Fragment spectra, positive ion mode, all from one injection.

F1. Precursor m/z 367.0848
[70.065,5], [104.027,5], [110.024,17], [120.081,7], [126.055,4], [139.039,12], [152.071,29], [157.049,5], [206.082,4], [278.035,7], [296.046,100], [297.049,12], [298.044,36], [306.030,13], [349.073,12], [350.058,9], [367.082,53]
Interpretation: Likely formula C14H20Cl2N2O5 ([M+H]+, ion C14H21Cl2N2O5+). Estimated probability 0.97. Eluted at 3.3 min.
Structure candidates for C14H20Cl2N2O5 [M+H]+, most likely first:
- CC(N)C(=O)NC1C2CC(O)CC(O)=C2C(=O)OC1(C)C(Cl)Cl: 0.47
- CC(N)C(=O)NC1C2C(=C(O)CCC2O)C(=O)OC1(C)C(Cl)Cl: 0.18
- other: 0.35
Peaks:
- 70.065 C4H8N+
- 104.027 C4H7ClN+
- 110.024 C5H4NO2+
- 120.081 C8H10N+
- 126.055 C6H8NO2+
- 139.039 C7H7O3+
- 152.071 C8H10NO2+
- 157.049 C7H9O4+
- 206.082 C11H12NO3+
- 278.035 C11H14Cl2NO3+ (loss of C3H7NO2)
- 296.046 C11H16Cl2NO4+ (loss of C3H5NO)
- 306.030 C12H14Cl2NO4+ (loss of C2H7NO)
- 349.073 C14H19Cl2N2O4+ (loss of H2O)
- 350.058 C14H18Cl2NO5+ (loss of NH3)
- 367.082 precursor

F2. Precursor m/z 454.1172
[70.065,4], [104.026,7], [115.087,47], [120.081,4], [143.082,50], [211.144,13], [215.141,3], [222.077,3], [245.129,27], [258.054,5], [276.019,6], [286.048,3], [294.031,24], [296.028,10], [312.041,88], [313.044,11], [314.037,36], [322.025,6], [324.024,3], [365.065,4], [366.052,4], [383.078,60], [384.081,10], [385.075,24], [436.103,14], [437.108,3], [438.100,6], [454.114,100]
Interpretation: Likely formula C17H25Cl2N3O7 ([M+H]+, ion C17H26Cl2N3O7+). Estimated probability 0.98. Eluted at 3.3 min.
Structure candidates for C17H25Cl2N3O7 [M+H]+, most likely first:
- CC(N)C(=O)NC(C)C(=O)NC1C2C(=C(O)OC1(C)C(Cl)Cl)C(=O)CC(O)C2O (in silico): 0.09
- CC(N)C(=O)CC(NC1C2C(C(=O)CC(O)C2O)C(=O)OC1(C)C(Cl)Cl)C(N)=O: 0.08
- other: 0.83
Peaks:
- 70.065 C4H8N+
- 104.026 C4H7ClN+
- 115.087 C5H11N2O+
- 120.081 C8H10N+
- 143.082 C6H11N2O2+
- 211.144 C11H19N2O2+
- 258.054 C11H13ClNO4+
- 276.019 C11H12Cl2NO3+
- 294.031 C11H14Cl2NO4+
- 312.041 C11H16Cl2NO5+
- 314.037 C14H14Cl2NO3+
- 322.025 C12H14Cl2NO5+
- 365.065 C14H19Cl2N2O5+ (loss of C3H7NO2)
- 366.052 C14H18Cl2NO6+ (loss of C3H8N2O)
- 383.078 C14H21Cl2N2O6+ (loss of C3H5NO)
- 436.103 C17H24Cl2N3O6+ (loss of H2O)
- 454.114 precursor

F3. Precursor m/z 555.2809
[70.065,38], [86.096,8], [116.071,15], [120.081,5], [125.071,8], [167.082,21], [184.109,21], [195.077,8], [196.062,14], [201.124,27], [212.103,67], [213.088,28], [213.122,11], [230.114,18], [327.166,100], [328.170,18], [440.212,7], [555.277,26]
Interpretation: Likely formula C24H38N6O9 ([M+H]+, ion C24H39N6O9+). Class: Polypeptides. Estimated probability 0.98. Eluted at 3.3 min.
Structure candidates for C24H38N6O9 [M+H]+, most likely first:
- CCC(C)C(NC(=O)C(N)CC(=O)O)C(=O)N1CCCC1C(=O)NC(CC(N)=O)C(=O)N1CCCC1C(=O)O (in silico): 0.19
- other: 0.81
Peaks:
- 70.065 C4H8N+
- 86.096 C5H12N+
- 116.071 C5H10NO2+
- 120.081 C8H10N+
- 125.071 C6H9N2O+
- 167.082 C8H11N2O2+
- 184.109 C8H14N3O2+
- 195.077 C9H11N2O3+
- 201.124 C9H17N2O3+
- 212.103 C9H14N3O3+
- 230.114 C9H16N3O4+
- 440.212 C19H30N5O7+
- 555.277 precursor

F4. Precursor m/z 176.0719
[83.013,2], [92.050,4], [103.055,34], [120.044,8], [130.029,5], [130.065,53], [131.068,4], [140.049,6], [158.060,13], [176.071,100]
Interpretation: Likely formula C10H9NO2 ([M+H]+, ion C10H10NO2+). Class: Quinolines and derivatives. Estimated probability 1.00. Eluted at 3.3 min.
Structure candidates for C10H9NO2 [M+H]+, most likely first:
- 4-hydroxy-3-methyl-1H-quinolin-2-one, Cc1c(O)c2ccccc2[nH]c1=O: 0.35
- 7-hydroxy-8-methyl-1H-quinolin-2-one, Cc1c(O)ccc2ccc(=O)[nH]c12: 0.03
- other: 0.62
Peaks:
- 83.013 C4H3O2+ (loss of C6H7N)
- 92.050 C6H6N+ (loss of C4H4O2)
- 103.055 C8H7+ (loss of C2H3NO2)
- 120.044 C7H6NO+ (loss of C3H4O)
- 130.065 C9H8N+ (loss of CH2O2)
- 140.049 C10H6N+ (loss of 2 H2O)
- 158.060 C10H8NO+ (loss of H2O)
- 176.071 precursor

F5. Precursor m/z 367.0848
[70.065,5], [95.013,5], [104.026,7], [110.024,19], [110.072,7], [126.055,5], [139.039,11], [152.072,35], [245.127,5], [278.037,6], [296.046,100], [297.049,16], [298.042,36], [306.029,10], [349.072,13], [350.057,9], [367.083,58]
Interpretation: Likely formula C14H20Cl2N2O5 ([M+H]+, ion C14H21Cl2N2O5+). Estimated probability 0.96. Eluted at 3.3 min.
Structure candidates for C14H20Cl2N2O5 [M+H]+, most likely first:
- CC(N)C(=O)NC1C2CC(O)CC(O)=C2C(=O)OC1(C)C(Cl)Cl: 0.47
- CC(N)C(=O)NC1C2C(=C(O)CCC2O)C(=O)OC1(C)C(Cl)Cl: 0.18
- other: 0.35
Peaks:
- 70.065 C4H8N+
- 95.013 C5H3O2+
- 104.026 C4H7ClN+
- 110.024 C5H4NO2+
- 126.055 C6H8NO2+
- 139.039 C7H7O3+
- 152.072 C8H10NO2+
- 245.127 C14H17N2O2+
- 296.046 C11H16Cl2NO4+ (loss of C3H5NO)
- 306.029 C12H14Cl2NO4+ (loss of C2H7NO)
- 349.072 C14H19Cl2N2O4+ (loss of H2O)
- 350.057 C14H18Cl2NO5+ (loss of NH3)
- 367.083 precursor

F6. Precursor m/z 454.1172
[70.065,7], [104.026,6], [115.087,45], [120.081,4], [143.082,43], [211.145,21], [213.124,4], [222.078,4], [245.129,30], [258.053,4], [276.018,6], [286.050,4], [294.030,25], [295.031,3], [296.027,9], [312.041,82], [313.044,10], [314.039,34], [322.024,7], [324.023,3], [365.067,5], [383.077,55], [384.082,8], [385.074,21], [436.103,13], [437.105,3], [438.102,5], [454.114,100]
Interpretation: Likely formula C17H25Cl2N3O7 ([M+H]+, ion C17H26Cl2N3O7+). Estimated probability 0.93. Eluted at 3.3 min.
Structure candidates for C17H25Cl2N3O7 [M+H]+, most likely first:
- CC(N)C(=O)CC(NC1C2C(C(=O)CC(O)C2O)C(=O)OC1(C)C(Cl)Cl)C(N)=O: 0.13
- CC(N)C(=O)NC(C)C(=O)NC1C2C(=C(O)OC1(C)C(Cl)Cl)C(=O)CC(O)C2O (in silico): 0.09
- other: 0.78
Peaks:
- 70.065 C4H8N+
- 104.026 C4H7ClN+
- 115.087 C5H11N2O+
- 120.081 C8H10N+
- 143.082 C6H11N2O2+
- 211.145 C11H19N2O2+
- 213.124 C10H17N2O3+
- 258.053 C11H13ClNO4+
- 276.018 C11H12Cl2NO3+
- 294.030 C11H14Cl2NO4+
- 296.027 C8H11ClN3O7+
- 312.041 C11H16Cl2NO5+
- 322.024 C12H14Cl2NO5+
- 365.067 C14H19Cl2N2O5+ (loss of C3H7NO2)
- 383.077 C14H21Cl2N2O6+ (loss of C3H5NO)
- 436.103 C17H24Cl2N3O6+ (loss of H2O)
- 454.114 precursor

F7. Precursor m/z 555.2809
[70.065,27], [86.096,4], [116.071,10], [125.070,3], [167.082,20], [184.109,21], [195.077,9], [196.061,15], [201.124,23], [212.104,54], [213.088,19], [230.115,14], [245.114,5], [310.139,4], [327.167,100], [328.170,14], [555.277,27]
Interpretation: Likely formula C24H38N6O9 ([M+H]+, ion C24H39N6O9+). Class: Polypeptides. Estimated probability 0.98. Eluted at 3.3 min.
Structure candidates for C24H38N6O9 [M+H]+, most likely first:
- CCC(C)C(NC(=O)C(N)CC(=O)O)C(=O)N1CCCC1C(=O)NC(CC(N)=O)C(=O)N1CCCC1C(=O)O (in silico): 0.07
- CC(C)CC(NC(=O)C(N)CC(=O)O)C(=O)N1CCCC1C(=O)NC(CC(N)=O)C(=O)N1CCCC1C(=O)O (in silico): 0.03
- other: 0.90
Peaks:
- 70.065 C4H8N+
- 86.096 C5H12N+
- 116.071 C5H10NO2+
- 167.082 C8H11N2O2+
- 184.109 C8H14N3O2+
- 195.077 C9H11N2O3+
- 201.124 C9H17N2O3+
- 212.104 C9H14N3O3+
- 555.277 precursor

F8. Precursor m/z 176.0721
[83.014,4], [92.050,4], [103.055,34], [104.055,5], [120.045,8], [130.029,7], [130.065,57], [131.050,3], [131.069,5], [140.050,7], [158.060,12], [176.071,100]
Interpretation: Likely formula C10H9NO2 ([M+H]+, ion C10H10NO2+). Class: Quinolines and derivatives. Estimated probability 1.00. Eluted at 3.3 min.
Structure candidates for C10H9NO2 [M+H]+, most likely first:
- 4-hydroxy-3-methyl-1H-quinolin-2-one, Cc1c(O)c2ccccc2[nH]c1=O: 0.35
- 7-hydroxy-8-methyl-1H-quinolin-2-one, Cc1c(O)ccc2ccc(=O)[nH]c12: 0.03
- other: 0.62
Peaks:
- 83.014 C4H3O2+ (loss of C6H7N)
- 92.050 C6H6N+ (loss of C4H4O2)
- 103.055 C8H7+ (loss of C2H3NO2)
- 120.045 C7H6NO+ (loss of C3H4O)
- 130.065 C9H8N+ (loss of CH2O2)
- 131.050 C9H7O+ (loss of CH3NO)
- 140.050 C10H6N+ (loss of 2 H2O)
- 158.060 C10H8NO+ (loss of H2O)
- 176.071 precursor

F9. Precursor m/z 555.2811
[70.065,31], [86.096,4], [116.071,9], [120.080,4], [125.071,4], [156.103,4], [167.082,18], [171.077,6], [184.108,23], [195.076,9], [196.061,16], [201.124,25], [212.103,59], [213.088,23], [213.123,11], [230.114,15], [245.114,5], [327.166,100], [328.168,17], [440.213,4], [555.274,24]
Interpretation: Likely formula C24H38N6O9 ([M+H]+, ion C24H39N6O9+). Class: Polypeptides. Estimated probability 0.97. Eluted at 3.3 min.
Structure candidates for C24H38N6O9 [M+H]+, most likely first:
- CCC(C)C(NC(=O)C(N)CC(=O)O)C(=O)N1CCCC1C(=O)NC(CC(N)=O)C(=O)N1CCCC1C(=O)O (in silico): 0.07
- CC(C)CC(NC(=O)C(N)CC(=O)O)C(=O)N1CCCC1C(=O)NC(CC(N)=O)C(=O)N1CCCC1C(=O)O (in silico): 0.03
- other: 0.90
Peaks:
- 70.065 C4H8N+
- 116.071 C5H10NO2+
- 120.080 C8H10N+
- 156.103 C8H14NO2+
- 167.082 C8H11N2O2+
- 171.077 C7H11N2O3+
- 184.108 C8H14N3O2+
- 195.076 C9H11N2O3+
- 201.124 C9H17N2O3+
- 212.103 C9H14N3O3+
- 213.123 C10H17N2O3+
- 230.114 C9H16N3O4+
- 440.213 C19H30N5O7+
- 555.274 precursor

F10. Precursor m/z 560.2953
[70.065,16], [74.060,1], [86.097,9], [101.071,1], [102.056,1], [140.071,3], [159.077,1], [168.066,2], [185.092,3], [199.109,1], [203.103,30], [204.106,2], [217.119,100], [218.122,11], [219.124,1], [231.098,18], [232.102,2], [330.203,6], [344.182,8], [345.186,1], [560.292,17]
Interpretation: Likely formula C24H41N5O10 ([M+H]+, ion C24H42N5O10+). Class: Polypeptides. Estimated probability 0.98. Eluted at 3.4 min.
Structure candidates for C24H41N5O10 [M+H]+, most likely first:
- CCC(C)C(NC(=O)C(CCC(=O)O)NC(=O)C(N)C(C)O)C(=O)N1CCCC1C(=O)NC(C(=O)O)C(C)O (in silico): 0.12
- CC(C)CC(NC(=O)C(CCC(=O)O)NC(=O)C(N)C(C)O)C(=O)N1CCCC1C(=O)NC(C(=O)O)C(C)O (in silico): 0.07
- other: 0.81
Peaks:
- 70.065 C4H8N+
- 86.097 C5H12N+
- 203.103 C8H15N2O4+
- 217.119 C9H17N2O4+
- 231.098 C9H15N2O5+
- 330.203 C15H28N3O5+
- 344.182 C15H26N3O6+
- 560.292 precursor

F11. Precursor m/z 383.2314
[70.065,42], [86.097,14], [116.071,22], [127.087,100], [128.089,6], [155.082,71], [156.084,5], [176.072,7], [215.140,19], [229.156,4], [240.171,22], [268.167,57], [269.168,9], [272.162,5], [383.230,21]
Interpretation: Likely formula C18H30N4O5 ([M+H]+, ion C18H31N4O5+). Class: Polypeptides. Estimated probability 0.99. Eluted at 3.4 min.
Structure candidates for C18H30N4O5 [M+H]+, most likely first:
- CCC(C)C(NC(=O)C1CCCN1C(=O)CN)C(=O)N1CCCC1C(=O)O: 0.21
- CC(C)CC(NC(=O)C1CCCN1C(=O)CN)C(=O)N1CCCC1C(=O)O (in silico): 0.08
- other: 0.71
Peaks:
- 70.065 C4H8N+
- 86.097 C5H12N+
- 116.071 C5H10NO2+
- 127.087 C6H11N2O+
- 155.082 C7H11N2O2+
- 215.140 C10H19N2O3+
- 229.156 C11H21N2O3+
- 240.171 C12H22N3O2+
- 268.167 C13H22N3O3+
- 272.162 C12H22N3O4+
- 383.230 precursor

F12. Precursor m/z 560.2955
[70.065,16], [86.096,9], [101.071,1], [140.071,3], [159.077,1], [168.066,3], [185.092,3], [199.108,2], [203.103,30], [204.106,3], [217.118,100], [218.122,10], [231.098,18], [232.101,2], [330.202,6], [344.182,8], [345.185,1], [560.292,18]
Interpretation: Likely formula C24H41N5O10 ([M+H]+, ion C24H42N5O10+). Class: Polypeptides. Estimated probability 0.98. Eluted at 3.4 min.
Structure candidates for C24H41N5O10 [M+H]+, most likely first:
- CCC(C)C(NC(=O)C(CCC(=O)O)NC(=O)C(N)C(C)O)C(=O)N1CCCC1C(=O)NC(C(=O)O)C(C)O (in silico): 0.12
- CC(C)CC(NC(=O)C(CCC(=O)O)NC(=O)C(N)C(C)O)C(=O)N1CCCC1C(=O)NC(C(=O)O)C(C)O (in silico): 0.07
- other: 0.81
Peaks:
- 70.065 C4H8N+
- 86.096 C5H12N+
- 203.103 C8H15N2O4+
- 217.118 C9H17N2O4+
- 231.098 C9H15N2O5+
- 330.202 C15H28N3O5+
- 344.182 C15H26N3O6+
- 560.292 precursor

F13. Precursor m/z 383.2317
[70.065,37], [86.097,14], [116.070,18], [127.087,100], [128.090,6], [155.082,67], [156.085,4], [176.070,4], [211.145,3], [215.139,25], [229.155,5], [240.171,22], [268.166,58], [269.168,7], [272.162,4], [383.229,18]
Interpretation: Likely formula C18H30N4O5 ([M+H]+, ion C18H31N4O5+). Class: Polypeptides. Estimated probability 0.99. Eluted at 3.4 min.
Structure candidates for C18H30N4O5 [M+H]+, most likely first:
- CCC(C)C(NC(=O)C1CCCN1C(=O)CN)C(=O)N1CCCC1C(=O)O: 0.21
- CC(C)CC(NC(=O)C1CCCN1C(=O)CN)C(=O)N1CCCC1C(=O)O (in silico): 0.08
- other: 0.71
Peaks:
- 70.065 C4H8N+
- 86.097 C5H12N+
- 116.070 C5H10NO2+
- 127.087 C6H11N2O+
- 155.082 C7H11N2O2+
- 176.070 C10H10NO2+
- 215.139 C10H19N2O3+
- 229.155 C11H21N2O3+
- 240.171 C12H22N3O2+
- 268.166 C13H22N3O3+
- 272.162 C12H22N3O4+
- 383.229 precursor

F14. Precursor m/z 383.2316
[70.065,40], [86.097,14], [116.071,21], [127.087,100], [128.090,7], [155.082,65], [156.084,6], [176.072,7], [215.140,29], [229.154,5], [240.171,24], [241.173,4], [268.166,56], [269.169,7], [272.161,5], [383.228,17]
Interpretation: Likely formula C18H30N4O5 ([M+H]+, ion C18H31N4O5+). Class: Polypeptides. Estimated probability 0.99. Eluted at 3.4 min.
Structure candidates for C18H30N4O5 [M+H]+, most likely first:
- CCC(C)C(NC(=O)C1CCCN1C(=O)CN)C(=O)N1CCCC1C(=O)O: 0.21
- CC(C)CC(NC(=O)C1CCCN1C(=O)CN)C(=O)N1CCCC1C(=O)O (in silico): 0.08
- other: 0.71
Peaks:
- 70.065 C4H8N+
- 86.097 C5H12N+
- 116.071 C5H10NO2+
- 127.087 C6H11N2O+
- 155.082 C7H11N2O2+
- 176.072 C10H10NO2+
- 215.140 C10H19N2O3+
- 229.154 C11H21N2O3+
- 240.171 C12H22N3O2+
- 268.166 C13H22N3O3+
- 272.161 C12H22N3O4+
- 383.228 precursor

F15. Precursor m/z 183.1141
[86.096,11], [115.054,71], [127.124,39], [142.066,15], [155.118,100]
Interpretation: The ion is C9H15N2O2+. Estimated probability 0.98. Eluted at 3.5 min.
Peaks:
- 86.096 C5H12N+ (loss of C4H3NO2)
- 127.124 C7H15N2+ (loss of C2O2)
- 155.118 C8H15N2O+ (loss of CO)

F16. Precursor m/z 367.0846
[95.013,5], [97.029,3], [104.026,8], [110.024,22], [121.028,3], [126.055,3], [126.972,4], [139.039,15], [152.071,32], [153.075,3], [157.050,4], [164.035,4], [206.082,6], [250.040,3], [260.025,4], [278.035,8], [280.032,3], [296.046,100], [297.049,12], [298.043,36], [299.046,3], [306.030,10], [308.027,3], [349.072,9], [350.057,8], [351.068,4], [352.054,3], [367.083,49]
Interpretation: Likely formula C14H20Cl2N2O5 ([M+H]+, ion C14H21Cl2N2O5+). Estimated probability 0.98. Eluted at 3.5 min.
Structure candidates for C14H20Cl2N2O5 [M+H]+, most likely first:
- CC(N)C(=O)NC1C2CC(O)CC(O)=C2C(=O)OC1(C)C(Cl)Cl: 0.47
- CC(N)C(=O)NC1C2C(=C(O)CCC2O)C(=O)OC1(C)C(Cl)Cl: 0.18
- other: 0.35
Peaks:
- 95.013 C5H3O2+
- 104.026 C4H7ClN+
- 110.024 C5H4NO2+
- 126.972 C3H5Cl2O+
- 139.039 C7H7O3+
- 152.071 C8H10NO2+
- 157.050 C7H9O4+
- 164.035 C8H6NO3+
- 206.082 C11H12NO3+
- 278.035 C11H14Cl2NO3+ (loss of C3H7NO2)
- 296.046 C11H16Cl2NO4+ (loss of C3H5NO)
- 306.030 C12H14Cl2NO4+ (loss of C2H7NO)
- 349.072 C14H19Cl2N2O4+ (loss of H2O)
- 350.057 C14H18Cl2NO5+ (loss of NH3)
- 367.083 precursor

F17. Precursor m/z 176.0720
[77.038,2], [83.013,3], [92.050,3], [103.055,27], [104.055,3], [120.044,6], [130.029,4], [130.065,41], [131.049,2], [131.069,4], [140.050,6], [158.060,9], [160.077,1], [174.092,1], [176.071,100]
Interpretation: Likely formula C10H9NO2 ([M+H]+, ion C10H10NO2+). Class: Quinolines and derivatives. Estimated probability 1.00. Eluted at 3.5 min.
Structure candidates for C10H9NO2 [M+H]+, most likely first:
- 4-hydroxy-3-methyl-1H-quinolin-2-one, Cc1c(O)c2ccccc2[nH]c1=O: 0.35
- 7-hydroxy-8-methyl-1H-quinolin-2-one, Cc1c(O)ccc2ccc(=O)[nH]c12: 0.03
- other: 0.62
Peaks:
- 83.013 C4H3O2+ (loss of C6H7N)
- 92.050 C6H6N+ (loss of C4H4O2)
- 103.055 C8H7+ (loss of C2H3NO2)
- 120.044 C7H6NO+ (loss of C3H4O)
- 130.065 C9H8N+ (loss of CH2O2)
- 131.049 C9H7O+ (loss of CH3NO)
- 140.050 C10H6N+ (loss of 2 H2O)
- 158.060 C10H8NO+ (loss of H2O)
- 176.071 precursor

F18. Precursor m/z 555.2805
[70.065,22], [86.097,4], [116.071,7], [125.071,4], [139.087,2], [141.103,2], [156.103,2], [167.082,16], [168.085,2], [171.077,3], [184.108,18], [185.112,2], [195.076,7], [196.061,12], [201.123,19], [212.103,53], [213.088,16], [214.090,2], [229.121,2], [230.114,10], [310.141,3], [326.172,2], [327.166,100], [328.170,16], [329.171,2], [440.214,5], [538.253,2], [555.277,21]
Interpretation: Likely formula C24H38N6O9 ([M+H]+, ion C24H39N6O9+). Class: Polypeptides. Estimated probability 0.97. Eluted at 3.5 min.
Structure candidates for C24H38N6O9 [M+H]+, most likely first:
- CCC(C)C(NC(=O)C(N)CC(=O)O)C(=O)N1CCCC1C(=O)NC(CC(N)=O)C(=O)N1CCCC1C(=O)O (in silico): 0.07
- CC(C)CC(NC(=O)C(N)CC(=O)O)C(=O)N1CCCC1C(=O)NC(CC(N)=O)C(=O)N1CCCC1C(=O)O (in silico): 0.03
- other: 0.90
Peaks:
- 70.065 C4H8N+
- 86.097 C5H12N+
- 116.071 C5H10NO2+
- 125.071 C6H9N2O+
- 167.082 C8H11N2O2+
- 184.108 C8H14N3O2+
- 195.076 C9H11N2O3+
- 201.123 C9H17N2O3+
- 212.103 C9H14N3O3+
- 230.114 C9H16N3O4+
- 440.214 C19H30N5O7+
- 555.277 precursor

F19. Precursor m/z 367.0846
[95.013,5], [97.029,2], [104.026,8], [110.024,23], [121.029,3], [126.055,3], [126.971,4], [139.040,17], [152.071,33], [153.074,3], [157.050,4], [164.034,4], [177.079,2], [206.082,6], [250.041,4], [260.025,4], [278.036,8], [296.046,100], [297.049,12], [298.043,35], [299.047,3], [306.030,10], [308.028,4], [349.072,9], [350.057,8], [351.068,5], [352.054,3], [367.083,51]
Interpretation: Likely formula C14H20Cl2N2O5 ([M+H]+, ion C14H21Cl2N2O5+). Estimated probability 0.98. Eluted at 3.5 min.
Structure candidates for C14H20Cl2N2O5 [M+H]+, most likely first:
- CC(N)C(=O)NC1C2CC(O)CC(O)=C2C(=O)OC1(C)C(Cl)Cl: 0.47
- CC(N)C(=O)NC1C2C(=C(O)CCC2O)C(=O)OC1(C)C(Cl)Cl: 0.18
- other: 0.35
Peaks:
- 95.013 C5H3O2+
- 104.026 C4H7ClN+
- 110.024 C5H4NO2+
- 139.040 C7H7O3+
- 152.071 C8H10NO2+
- 206.082 C11H12NO3+
- 260.025 C11H12Cl2NO2+
- 278.036 C11H14Cl2NO3+ (loss of C3H7NO2)
- 296.046 C11H16Cl2NO4+ (loss of C3H5NO)
- 306.030 C12H14Cl2NO4+ (loss of C2H7NO)
- 349.072 C14H19Cl2N2O4+ (loss of H2O)
- 350.057 C14H18Cl2NO5+ (loss of NH3)
- 367.083 precursor

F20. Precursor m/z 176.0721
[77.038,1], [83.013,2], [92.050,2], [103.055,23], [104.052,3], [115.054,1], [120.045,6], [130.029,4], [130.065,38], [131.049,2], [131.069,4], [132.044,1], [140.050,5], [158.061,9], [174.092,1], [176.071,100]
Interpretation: Likely formula C10H9NO2 ([M+H]+, ion C10H10NO2+). Class: Quinolines and derivatives. Estimated probability 1.00. Eluted at 3.5 min.
Structure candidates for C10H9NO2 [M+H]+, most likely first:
- 4-hydroxy-3-methyl-1H-quinolin-2-one, Cc1c(O)c2ccccc2[nH]c1=O: 0.35
- 7-hydroxy-8-methyl-1H-quinolin-2-one, Cc1c(O)ccc2ccc(=O)[nH]c12: 0.03
- other: 0.62
Peaks:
- 83.013 C4H3O2+ (loss of C6H7N)
- 92.050 C6H6N+ (loss of C4H4O2)
- 103.055 C8H7+ (loss of C2H3NO2)
- 120.045 C7H6NO+ (loss of C3H4O)
- 130.065 C9H8N+ (loss of CH2O2)
- 131.049 C9H7O+ (loss of CH3NO)
- 140.050 C10H6N+ (loss of 2 H2O)
- 158.061 C10H8NO+ (loss of H2O)
- 176.071 precursor

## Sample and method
Source: Burkholderia thailandensis
Acquired on: impact II
Preparation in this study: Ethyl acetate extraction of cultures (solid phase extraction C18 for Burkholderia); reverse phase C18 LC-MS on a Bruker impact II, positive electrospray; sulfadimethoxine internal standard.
Extract: ethyl acetate (100%)
Material: bacterial culture extract
Repository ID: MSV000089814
